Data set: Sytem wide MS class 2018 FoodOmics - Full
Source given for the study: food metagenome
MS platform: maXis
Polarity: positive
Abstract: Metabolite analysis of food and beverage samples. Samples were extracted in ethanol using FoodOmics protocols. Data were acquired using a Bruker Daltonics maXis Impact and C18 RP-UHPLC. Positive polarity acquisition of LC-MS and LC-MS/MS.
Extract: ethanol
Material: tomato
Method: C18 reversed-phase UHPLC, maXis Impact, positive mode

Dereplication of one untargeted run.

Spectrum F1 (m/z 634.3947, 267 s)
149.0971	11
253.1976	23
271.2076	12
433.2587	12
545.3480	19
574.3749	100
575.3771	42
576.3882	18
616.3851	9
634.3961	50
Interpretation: C35H56NO9+; most likely C35H55NO9 as [M+H]+. No structure assigned. Confidence 0.96.
Peaks: 634.3961 precursor; 616.3851 C35H54NO8+ loss of H2O; 574.3749 C33H52NO7+ loss of C2H4O2; 545.3480 C32H49O7+ loss of C3H7NO2; 433.2587 C25H37O6+; 271.2076 C19H27O+; 253.1976 C19H25+; 149.0971 C10H13O+
Ranked candidates for C35H55NO9 [M+H]+: CC(=O)OC1CC(C)CNC12OC1CC3C4CC=C5CC(OC6OC(CO)C(O)C(O)C6O)CCC5(C)C4CCC3(C)C1C2C (in silico), p=0.19; none of these, p=0.81

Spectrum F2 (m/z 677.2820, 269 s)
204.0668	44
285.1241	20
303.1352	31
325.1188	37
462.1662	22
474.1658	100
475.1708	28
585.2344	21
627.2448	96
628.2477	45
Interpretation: C35H41N4O10+; most likely C35H40N4O10 as [M+H]+. No structure assigned. Confidence 0.99.
Peaks: 627.2448 C34H35N4O8+ loss of CH6O2; 325.1188 C18H17N2O4+; 303.1352 C16H19N2O4+; 285.1241 C16H17N2O3+; 204.0668 C11H10NO3+
Ranked candidates for C35H40N4O10 [M+H]+: Ep-PxB-3, COC(=O)C1C(=O)c2c([nH]c(Cc3[nH]c(C=O)c(C)c3CCO)c2C)C1c1[nH]c(C=C2NC(=O)C(C(O)CO)=C2C)c(C)c1CCC(=O)O (in silico), p=0.11; none of these, p=0.89

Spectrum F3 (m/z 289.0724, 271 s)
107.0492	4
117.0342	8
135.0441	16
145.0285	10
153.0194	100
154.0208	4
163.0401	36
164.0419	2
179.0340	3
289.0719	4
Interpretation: C15H12O6, seen as [M+H]+. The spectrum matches Eriodictyol, O=C1CC(c2ccc(O)c(O)c2)Oc2cc(O)cc(O)c21 (MSI level 2). The spectrum does not separate it from O=C1c2cc(O)cc(O)c2OCC1c1ccc(O)c(O)c1.
Peaks: 289.0719 precursor; 179.0340 C9H7O4+; 163.0401 C9H7O3+; 153.0194 C7H5O4+; 145.0285 C9H5O2+; 135.0441 C8H7O2+; 117.0342 C8H5O+; 107.0492 C7H7O+

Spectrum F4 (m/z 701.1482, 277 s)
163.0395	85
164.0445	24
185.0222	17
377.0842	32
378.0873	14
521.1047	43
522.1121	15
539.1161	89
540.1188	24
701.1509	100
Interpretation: Composition C34H30NaO15+; not identified further. Confidence 1.00.
Peaks: 701.1509 precursor; 539.1161 C25H24NaO12+; 185.0222 C9H6NaO3+; 163.0395 C9H7O3+

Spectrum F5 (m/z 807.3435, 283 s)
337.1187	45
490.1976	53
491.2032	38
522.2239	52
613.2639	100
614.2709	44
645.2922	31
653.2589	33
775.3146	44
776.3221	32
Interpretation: C41H51N4O13+; most likely C41H50N4O13 as [M+H]+. No structure assigned. Confidence 0.92.
Peaks: 653.2589 C35H41O12+; 337.1187 C19H17N2O4+
Ranked candidates for C41H50N4O13 [M+H]+: C=CC1=C(C)C(Cc2[nH]c(C3c4[nH]c(Cc5[nH]c(C=O)c(C)c5CCOC5OC(CO)C(O)C(O)C5O)c(C)c4C(=O)C3C(=O)OC)c(CCC(=O)O)c2C)NC1=O, p=0.50; none of these, p=0.50

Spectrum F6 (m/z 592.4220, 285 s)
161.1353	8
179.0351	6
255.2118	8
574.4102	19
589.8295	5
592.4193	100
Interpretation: No annotation.

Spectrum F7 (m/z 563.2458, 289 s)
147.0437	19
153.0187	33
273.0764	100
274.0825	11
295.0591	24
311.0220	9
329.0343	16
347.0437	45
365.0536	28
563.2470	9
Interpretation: Composition C27H40NaO11+; not identified further. Another ion of the same compound would help confirm this. Confidence 0.91.
Peaks: 563.2470 precursor; 153.0187 C7H5O4+

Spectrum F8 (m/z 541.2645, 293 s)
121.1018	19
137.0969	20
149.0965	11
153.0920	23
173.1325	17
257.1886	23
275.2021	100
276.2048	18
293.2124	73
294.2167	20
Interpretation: Composition C27H41O11+; not identified further. Confidence 0.98.
Peaks: 293.2124 C18H29O3+; 275.2021 C18H27O2+; 173.1325 C13H17+; 153.0920 C9H13O2+; 149.0965 C10H13O+; 137.0969 C9H13O+; 121.1018 C9H13+
